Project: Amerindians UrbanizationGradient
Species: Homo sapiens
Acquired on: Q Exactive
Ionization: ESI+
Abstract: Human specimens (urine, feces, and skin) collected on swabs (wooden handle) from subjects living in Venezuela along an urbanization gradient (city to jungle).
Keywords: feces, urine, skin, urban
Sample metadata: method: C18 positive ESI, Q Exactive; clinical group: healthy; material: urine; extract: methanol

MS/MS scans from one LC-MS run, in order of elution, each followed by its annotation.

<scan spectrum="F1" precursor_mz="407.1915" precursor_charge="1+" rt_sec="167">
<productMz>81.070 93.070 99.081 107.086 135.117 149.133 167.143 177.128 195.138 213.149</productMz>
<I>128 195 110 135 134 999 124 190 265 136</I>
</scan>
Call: Likely formula C18H30O10 ([M+H]+, ion C18H31O10+). (p = 0.96).
Peaks: 213.149 C12H21O3+ (C6H10O7 lost) | 195.138 C12H19O2+ | 177.128 C12H17O+ | 167.143 C11H19O+ | 149.133 C11H17+ | 135.117 C10H15+ | 107.086 C8H11+ | 99.081 C6H11O+ | 93.070 C7H9+ | 81.070 C6H9+

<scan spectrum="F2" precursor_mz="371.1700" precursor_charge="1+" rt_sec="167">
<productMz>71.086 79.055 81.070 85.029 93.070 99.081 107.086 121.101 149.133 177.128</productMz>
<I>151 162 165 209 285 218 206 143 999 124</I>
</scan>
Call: Composition C18H27O8+; not identified further. This ion alone may not settle the call. (p = 0.91).
Peaks: 177.128 C12H17O+ (C6H10O7 lost) | 149.133 C11H17+ | 107.086 C8H11+ | 99.081 C6H11O+ | 93.070 C7H9+ | 85.029 C4H5O2+ | 81.070 C6H9+ | 79.055 C6H7+ | 71.086 C5H11+

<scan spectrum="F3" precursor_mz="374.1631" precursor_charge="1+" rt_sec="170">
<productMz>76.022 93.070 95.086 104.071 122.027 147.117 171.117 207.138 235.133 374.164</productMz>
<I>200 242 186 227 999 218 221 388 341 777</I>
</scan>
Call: Composition C17H28NO6S+; not identified further. (p = 0.99).
Peaks: 374.164 C17H28NO6S+ precursor | 235.133 C14H19O3+ (C3H9NO3S lost) | 207.138 C13H19O2+ (C4H9NO4S lost) | 171.117 C13H15+ | 147.117 C11H15+ | 122.027 C3H8NO2S+ | 104.071 C4H10NO2+ | 95.086 C7H11+ | 93.070 C7H9+ | 76.022 C2H6NS+

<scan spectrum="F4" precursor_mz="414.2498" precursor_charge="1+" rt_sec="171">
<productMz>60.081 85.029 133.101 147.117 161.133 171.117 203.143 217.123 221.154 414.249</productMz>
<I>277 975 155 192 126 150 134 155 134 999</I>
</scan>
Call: Likely formula C21H35NO7 ([M+H]+, ion C21H36NO7+). (p = 0.94).
Peaks: 414.249 C21H36NO7+ precursor | 221.154 C14H21O2+ (C7H15NO5 lost) | 217.123 C14H17O2+ (C7H19NO5 lost) | 203.143 C14H19O+ | 171.117 C13H15+ | 161.133 C12H17+ | 147.117 C11H15+ | 85.029 C4H5O2+ | 60.081 C3H10N+

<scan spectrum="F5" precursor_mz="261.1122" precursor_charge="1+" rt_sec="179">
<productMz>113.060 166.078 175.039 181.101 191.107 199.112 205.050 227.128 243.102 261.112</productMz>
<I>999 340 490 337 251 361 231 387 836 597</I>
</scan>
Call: Composition C15H17O4+; not identified further. (p = 0.96).
Peaks: 261.112 C15H17O4+ precursor | 243.102 C15H15O3+ (H2O lost) | 205.050 C11H9O4+ (C4H8 lost) | 199.112 C14H15O+ (CH2O3 lost) | 191.107 C12H15O2+ (C3H2O2 lost) | 181.101 C14H13+ (CH4O4 lost) | 175.039 C10H7O3+ (C5H10O lost) | 166.078 C13H10+• | 113.060 C6H9O2+ (C9H8O2 lost)

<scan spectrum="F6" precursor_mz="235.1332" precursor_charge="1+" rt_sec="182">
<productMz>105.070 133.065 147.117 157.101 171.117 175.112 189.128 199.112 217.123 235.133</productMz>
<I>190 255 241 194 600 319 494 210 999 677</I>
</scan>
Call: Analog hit: Terrecyclic Acid | C=C1C(=O)CC2C3CCC(C(=O)O)C12CC3(C)C | [M+H]+ | delta -14.0157 | -CH2. Likely C14H18O3, observed as [M+H]+. Reads as one CH2 fewer (demethylated form or lower homolog). The link is tentative.
Peaks: 235.133 C14H19O3+ precursor | 217.123 C14H17O2+ (H2O lost) | 199.112 C14H15O+ (2 H2O lost) | 189.128 C13H17O+ (CH2O2 lost) | 175.112 C12H15O+ (C2H4O2 lost) | 171.117 C13H15+ (CH2O2 + H2O lost) | 157.101 C12H13+ (C2H6O3 lost) | 147.117 C11H15+ (C3H4O3 lost) | 133.065 C9H9O+ (C5H10O2 lost) | 105.070 C8H9+ (C6H10O3 lost)

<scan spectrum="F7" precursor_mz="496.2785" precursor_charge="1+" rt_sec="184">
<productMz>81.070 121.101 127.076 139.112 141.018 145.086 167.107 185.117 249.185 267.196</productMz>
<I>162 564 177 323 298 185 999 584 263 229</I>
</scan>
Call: Likely formula C22H38O11 ([M+NH4]+, ion C22H42NO11+). (p = 0.98).
Peaks: 267.196 C16H27O3+ | 249.185 C16H25O2+ | 185.117 C10H17O3+ | 167.107 C10H15O2+ | 145.086 C7H13O3+ | 141.018 C6H5O4+ | 139.112 C9H15O+ | 127.076 C7H11O2+ | 81.070 C6H9+

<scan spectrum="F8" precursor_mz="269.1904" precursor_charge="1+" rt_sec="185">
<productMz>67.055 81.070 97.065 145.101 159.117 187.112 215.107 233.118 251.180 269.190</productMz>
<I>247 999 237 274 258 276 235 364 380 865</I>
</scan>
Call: Composition C19H25O+; not identified further. Possibly formed in the source. (p = 0.93).
Peaks: 269.190 C19H25O+ precursor | 251.180 C19H23+ (H2O lost) | 187.112 C13H15O+ (C6H10 lost) | 159.117 C12H15+ (C7H10O lost) | 145.101 C11H13+ (C8H12O lost) | 97.065 C6H9O+ (C13H16 lost) | 81.070 C6H9+ (C13H16O lost) | 67.055 C5H7+

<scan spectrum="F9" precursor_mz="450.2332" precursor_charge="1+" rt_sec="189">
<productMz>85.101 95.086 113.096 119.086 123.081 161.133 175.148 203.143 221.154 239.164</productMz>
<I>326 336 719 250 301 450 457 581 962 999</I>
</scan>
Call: Likely formula C20H32O10 ([M+NH4]+, ion C20H36NO10+). (p = 0.92).
Peaks: 239.164 C14H23O3+ | 221.154 C14H21O2+ | 203.143 C14H19O+ | 175.148 C13H19+ | 161.133 C12H17+ | 123.081 C8H11O+ | 119.086 C9H11+ | 113.096 C7H13O+ | 95.086 C7H11+ | 85.101 C6H13+

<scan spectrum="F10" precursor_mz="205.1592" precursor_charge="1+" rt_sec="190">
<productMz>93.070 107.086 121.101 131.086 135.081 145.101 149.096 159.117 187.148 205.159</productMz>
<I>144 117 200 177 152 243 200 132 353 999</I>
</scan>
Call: Composition C14H21O+; not identified further. (p = 1.00).
Peaks: 205.159 C14H21O+ precursor | 187.148 C14H19+ (H2O lost) | 159.117 C12H15+ (C2H6O lost) | 149.096 C10H13O+ (C4H8 lost) | 145.101 C11H13+ (C3H8O lost) | 135.081 C9H11O+ (C5H10 lost) | 131.086 C10H11+ (C4H10O lost) | 107.086 C8H11+ (C6H10O lost) | 93.070 C7H9+ (C7H12O lost)

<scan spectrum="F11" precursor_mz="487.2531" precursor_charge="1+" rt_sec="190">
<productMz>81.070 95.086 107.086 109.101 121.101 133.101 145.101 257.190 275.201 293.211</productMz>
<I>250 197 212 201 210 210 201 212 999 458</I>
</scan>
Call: Composition C24H39O10+; not identified further. (p = 0.96).
Peaks: 293.211 C18H29O3+ (C6H10O7 lost) | 275.201 C18H27O2+ | 257.190 C18H25O+ | 145.101 C11H13+ | 109.101 C8H13+ | 107.086 C8H11+ | 95.086 C7H11+ | 81.070 C6H9+

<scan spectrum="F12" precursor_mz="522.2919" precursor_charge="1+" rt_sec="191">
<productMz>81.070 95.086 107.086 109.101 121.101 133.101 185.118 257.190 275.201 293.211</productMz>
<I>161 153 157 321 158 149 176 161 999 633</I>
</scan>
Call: Likely formula C24H40O11 ([M+NH4]+, ion C24H44NO11+). (p = 0.96).
Peaks: 293.211 C18H29O3+ | 275.201 C18H27O2+ | 257.190 C18H25O+ | 185.118 C10H17O3+ | 109.101 C8H13+ | 107.086 C8H11+ | 95.086 C7H11+ | 81.070 C6H9+

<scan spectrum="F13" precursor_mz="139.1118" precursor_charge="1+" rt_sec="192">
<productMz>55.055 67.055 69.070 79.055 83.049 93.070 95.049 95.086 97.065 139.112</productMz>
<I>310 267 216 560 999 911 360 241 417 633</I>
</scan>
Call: Composition C9H15O+; not identified further. (p = 1.00).
Peaks: 139.112 C9H15O+ precursor | 97.065 C6H9O+ (C3H6 lost) | 95.086 C7H11+ (C2H4O lost) | 95.049 C6H7O+ (C3H8 lost) | 93.070 C7H9+ (C2H6O lost) | 83.049 C5H7O+ (C4H8 lost) | 79.055 C6H7+ (C3H8O lost) | 69.070 C5H9+ (C4H6O lost) | 67.055 C5H7+ (C4H8O lost) | 55.055 C4H7+ (C5H8O lost)

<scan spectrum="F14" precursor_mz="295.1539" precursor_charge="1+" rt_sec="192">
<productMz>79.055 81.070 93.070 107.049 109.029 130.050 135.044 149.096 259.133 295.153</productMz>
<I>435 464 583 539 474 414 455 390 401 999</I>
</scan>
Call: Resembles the [M+H-H2O]+ spectrum of 12,15-dihydroxy-7-methyl-8-oxabicyclo[11.3.0]hexadeca-2,10-dien-9-one (CC1CCCC=CC2CC(O)CC2C(O)C=CC(=O)O1, m/z 263.1642); the precursor differs by +O2. That gives C16H23O5+. Treat the relationship as a lead only.
Peaks: 295.153 C16H23O5+ precursor | 259.133 C16H19O3+ (2 H2O lost) | 135.044 C8H7O2+ (C8H16O3 lost) | 107.049 C7H7O+ (C9H16O4 lost) | 93.070 C7H9+ | 81.070 C6H9+ | 79.055 C6H7+

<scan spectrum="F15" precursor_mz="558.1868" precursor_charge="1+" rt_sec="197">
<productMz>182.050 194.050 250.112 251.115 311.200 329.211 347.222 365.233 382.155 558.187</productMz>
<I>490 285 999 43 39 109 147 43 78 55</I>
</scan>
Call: Likely formula C22H31N5O10S ([M+H]+, ion C22H32N5O10S+). (p = 0.95).
Peaks: 558.187 C22H32N5O10S+ precursor | 382.155 C16H24N5O4S+ (C6H8O6 lost) | 182.050 C6H8N5S+

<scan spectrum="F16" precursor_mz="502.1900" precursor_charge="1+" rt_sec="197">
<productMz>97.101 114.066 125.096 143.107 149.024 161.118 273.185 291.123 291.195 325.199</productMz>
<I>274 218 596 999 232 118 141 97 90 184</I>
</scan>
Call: Likely formula C22H28O12 ([M+NH4]+, ion C22H32NO12+). (p = 0.94).
Peaks: 291.195 C18H27O3+ | 291.123 C16H19O5+ | 273.185 C18H25O2+ | 161.118 C8H17O3+ | 149.024 C8H5O3+ | 143.107 C8H15O2+ | 125.096 C8H13O+ | 97.101 C7H13+

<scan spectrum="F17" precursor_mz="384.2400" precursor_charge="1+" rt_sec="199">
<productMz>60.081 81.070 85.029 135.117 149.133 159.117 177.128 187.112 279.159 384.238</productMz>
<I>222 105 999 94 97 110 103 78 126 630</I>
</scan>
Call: Level 3: CAR 13:3;O2 | C20H33NO6 | [M+H]+. The places of the oxygens and of any double bond are not determined.
Peaks: 384.238 C20H34NO6+ precursor | 279.159 C16H23O4+ (C4H11NO2 lost) | 187.112 C13H15O+ (C7H19NO5 lost) | 177.128 C12H17O+ | 159.117 C12H15+ | 149.133 C11H17+ | 135.117 C10H15+ | 85.029 C4H5O2+ | 81.070 C6H9+ | 60.081 C3H10N+

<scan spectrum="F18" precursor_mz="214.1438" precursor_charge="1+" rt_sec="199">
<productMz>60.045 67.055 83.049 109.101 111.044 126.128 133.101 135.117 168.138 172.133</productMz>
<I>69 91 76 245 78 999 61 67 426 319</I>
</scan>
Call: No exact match. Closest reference: 1-acetamido-4-methylcyclohexane-1-carboxylic acid, CC(=O)NC1(C(=O)O)CCC(C)CC1 ([M+H]+ 200.1281), shifted by +14.0157 (+CH2). That gives C11H19NO3 ([M+H]+). The formula is firmer than the structure.
Peaks: 172.133 C9H18NO2+ (C2H2O lost) | 168.138 C10H18NO+ (CH2O2 lost) | 126.128 C8H16N+ (C3H4O3 lost) | 109.101 C8H13+ (C3H7NO3 lost) | 67.055 C5H7+ (C6H13NO3 lost) | 60.045 C2H6NO+ (C9H14O2 lost)

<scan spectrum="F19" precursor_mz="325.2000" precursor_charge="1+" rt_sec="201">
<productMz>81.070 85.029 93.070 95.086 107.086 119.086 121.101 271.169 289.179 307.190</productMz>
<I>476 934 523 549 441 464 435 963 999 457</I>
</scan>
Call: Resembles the [M+H-H2O]+ spectrum of FA 18:2;O3 (m/z 311.2217); the precursor differs by +O -H2. Ion formula C18H29O5+. The scaffold is a hypothesis.
Peaks: 307.190 C18H27O4+ (H2O lost) | 289.179 C18H25O3+ (2 H2O lost) | 271.169 C18H23O2+ (3 H2O lost) | 119.086 C9H11+ | 107.086 C8H11+ | 95.086 C7H11+ | 93.070 C7H9+ | 81.070 C6H9+

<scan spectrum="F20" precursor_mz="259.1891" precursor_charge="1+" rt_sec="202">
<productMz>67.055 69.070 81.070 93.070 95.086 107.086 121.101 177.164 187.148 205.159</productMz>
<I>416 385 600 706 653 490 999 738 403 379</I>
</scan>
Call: Likely formula C14H26O4 ([M+H]+, ion C14H27O4+). (p = 0.90).
Peaks: 205.159 C14H21O+ (3 H2O lost) | 187.148 C14H19+ (H8O4 lost) | 177.164 C13H21+ (CH6O4 lost) | 107.086 C8H11+ (C6H16O4 lost) | 95.086 C7H11+ (C7H16O4 lost) | 93.070 C7H9+ (C7H18O4 lost) | 81.070 C6H9+ (C8H18O4 lost) | 69.070 C5H9+ (C9H18O4 lost) | 67.055 C5H7+ (C9H20O4 lost)

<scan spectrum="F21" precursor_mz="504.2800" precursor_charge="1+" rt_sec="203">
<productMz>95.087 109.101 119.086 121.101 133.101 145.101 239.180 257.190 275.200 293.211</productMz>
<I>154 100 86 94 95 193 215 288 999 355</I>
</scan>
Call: Likely formula C24H38O10 ([M+NH4]+, ion C24H42NO10+). (p = 0.98).
Peaks: 293.211 C18H29O3+ | 275.200 C18H27O2+ | 257.190 C18H25O+ | 239.180 C18H23+ | 145.101 C11H13+ | 119.086 C9H11+ | 109.101 C8H13+

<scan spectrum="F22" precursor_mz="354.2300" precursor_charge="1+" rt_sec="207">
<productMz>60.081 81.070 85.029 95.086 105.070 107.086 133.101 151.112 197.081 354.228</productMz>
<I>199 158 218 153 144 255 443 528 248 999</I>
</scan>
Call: Likely formula C19H31NO5 ([M+H]+, ion C19H32NO5+). (p = 0.94).
Peaks: 354.228 C19H32NO5+ precursor | 197.081 C10H13O4+ (C9H19NO lost) | 151.112 C10H15O+ | 107.086 C8H11+ | 105.070 C8H9+ | 95.086 C7H11+ | 85.029 C4H5O2+ | 81.070 C6H9+ | 60.081 C3H10N+
Possible structures for C19H31NO5 [M+H]+ (probability): CCC=CCC1C(=O)CCC1CC(=O)OC(CC(=O)[O-])C[N+](C)(C)C (in silico) 18% | other 82%

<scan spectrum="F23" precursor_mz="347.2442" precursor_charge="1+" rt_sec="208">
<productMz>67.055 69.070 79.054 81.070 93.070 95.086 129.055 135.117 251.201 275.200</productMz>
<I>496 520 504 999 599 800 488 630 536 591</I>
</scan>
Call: Likely formula C18H34O6 ([M+H]+, ion C18H35O6+). (p = 0.93).
Peaks: 275.200 C18H27O2+ (H8O4 lost) | 251.201 C16H27O2+ (C2H8O4 lost) | 135.117 C10H15+ | 129.055 C6H9O3+ | 95.086 C7H11+ | 93.070 C7H9+ | 81.070 C6H9+ | 79.054 C6H7+ | 69.070 C5H9+ | 67.055 C5H7+

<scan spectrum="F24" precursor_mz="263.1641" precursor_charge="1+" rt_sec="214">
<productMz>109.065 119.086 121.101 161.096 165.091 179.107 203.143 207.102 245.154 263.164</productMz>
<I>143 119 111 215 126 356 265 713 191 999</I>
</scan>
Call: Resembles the [M+H-H2O]+ spectrum of artemisinin (CC1CCC2C(C)C(=O)OC3OC4(C)CCC1C32OO4, m/z 265.1434); the precursor differs by +CH2 -O. Ion formula C16H23O3+. The link is tentative.
Peaks: 263.164 C16H23O3+ precursor | 245.154 C16H21O2+ (H2O lost) | 207.102 C12H15O3+ (C4H8 lost) | 203.143 C14H19O+ (C2H4O2 lost) | 179.107 C11H15O2+ (C5H8O lost) | 161.096 C11H13O+ (C5H10O2 lost) | 119.086 C9H11+ (C7H12O3 lost) | 109.065 C7H9O+ (C9H14O2 lost)

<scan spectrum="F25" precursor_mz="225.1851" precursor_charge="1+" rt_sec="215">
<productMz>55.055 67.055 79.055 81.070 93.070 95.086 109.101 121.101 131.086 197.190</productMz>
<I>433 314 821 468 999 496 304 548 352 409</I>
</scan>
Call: Composition C14H25O2+; not identified further. Possibly formed in the source. (p = 0.99).
Peaks: 197.190 C13H25O+ (CO lost) | 109.101 C8H13+ (C6H12O2 lost) | 95.086 C7H11+ (C7H14O2 lost) | 93.070 C7H9+ (C7H16O2 lost) | 81.070 C6H9+ (C8H16O2 lost) | 79.055 C6H7+ (C8H18O2 lost) | 67.055 C5H7+ (C9H18O2 lost) | 55.055 C4H7+ (C10H18O2 lost)

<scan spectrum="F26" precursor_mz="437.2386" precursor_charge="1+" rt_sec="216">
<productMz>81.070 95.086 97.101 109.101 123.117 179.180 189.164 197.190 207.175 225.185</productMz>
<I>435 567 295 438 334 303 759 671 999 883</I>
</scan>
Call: Likely formula C20H36O10 ([M+H]+, ion C20H37O10+). Class: Fatty Acyls. (p = 0.97).
Peaks: 225.185 C14H25O2+ | 207.175 C14H23O+ | 197.190 C13H25O+ | 189.164 C14H21+ | 179.180 C13H23+ | 123.117 C9H15+ | 109.101 C8H13+ | 97.101 C7H13+ | 95.086 C7H11+ | 81.070 C6H9+

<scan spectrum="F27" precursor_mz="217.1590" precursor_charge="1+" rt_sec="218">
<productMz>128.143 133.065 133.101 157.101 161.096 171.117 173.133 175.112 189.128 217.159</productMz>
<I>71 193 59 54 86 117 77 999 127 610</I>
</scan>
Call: Composition C15H21O+; not identified further. (p = 1.00).
Peaks: 217.159 C15H21O+ precursor | 189.128 C13H17O+ (C2H4 lost) | 175.112 C12H15O+ (C3H6 lost) | 173.133 C13H17+ (C2H4O lost) | 171.117 C13H15+ (C2H6O lost) | 161.096 C11H13O+ (C4H8 lost) | 157.101 C12H13+ (C3H8O lost) | 133.065 C9H9O+ (C6H12 lost)

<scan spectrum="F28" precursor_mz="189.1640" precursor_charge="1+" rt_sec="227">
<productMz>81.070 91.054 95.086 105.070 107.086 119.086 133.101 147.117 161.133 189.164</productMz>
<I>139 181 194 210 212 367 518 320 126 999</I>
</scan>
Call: Composition C14H21+; not identified further. Possibly formed in the source. (p = 1.00).
Peaks: 189.164 C14H21+ precursor | 161.133 C12H17+ (C2H4 lost) | 147.117 C11H15+ (C3H6 lost) | 119.086 C9H11+ (C5H10 lost) | 107.086 C8H11+ (C6H10 lost) | 105.070 C8H9+ (C6H12 lost) | 95.086 C7H11+ (C7H10 lost) | 91.054 C7H7+ (C7H14 lost) | 81.070 C6H9+ (C8H12 lost)

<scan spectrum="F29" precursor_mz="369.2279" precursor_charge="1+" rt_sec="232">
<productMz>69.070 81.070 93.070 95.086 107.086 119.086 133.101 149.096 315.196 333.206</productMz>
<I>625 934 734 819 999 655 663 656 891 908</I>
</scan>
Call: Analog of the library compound (CC1CCC2(CO)C(C(=O)O)=CCCC2C1(C)CCC(CO)CCO); mass difference +13.9793, +O -H2. Likely C20H32O6, observed as [M+H]+. The scaffold is a hypothesis.
Peaks: 333.206 C20H29O4+ (2 H2O lost) | 315.196 C20H27O3+ (3 H2O lost) | 149.096 C10H13O+ | 119.086 C9H11+ | 107.086 C8H11+ | 95.086 C7H11+ | 93.070 C7H9+ | 81.070 C6H9+ | 69.070 C5H9+

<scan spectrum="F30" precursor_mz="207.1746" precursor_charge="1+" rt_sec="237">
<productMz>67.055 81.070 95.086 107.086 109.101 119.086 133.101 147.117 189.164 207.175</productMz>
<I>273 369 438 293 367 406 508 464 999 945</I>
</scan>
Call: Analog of b-Caryophyllene oxide (C=C1CCC2OC2(C)CCC2C1CC2(C)C); mass difference -14.0157, -CH2. Ion C14H23O+, neutral C14H22O. Probably one CH2 fewer (demethylated form or lower homolog); the site is not known. The link is tentative.
Peaks: 207.175 C14H23O+ precursor | 189.164 C14H21+ (H2O lost) | 147.117 C11H15+ (C3H8O lost) | 119.086 C9H11+ (C5H12O lost) | 109.101 C8H13+ (C6H10O lost) | 107.086 C8H11+ (C6H12O lost) | 95.086 C7H11+ (C7H12O lost) | 81.070 C6H9+ (C8H14O lost) | 67.055 C5H7+ (C9H16O lost)
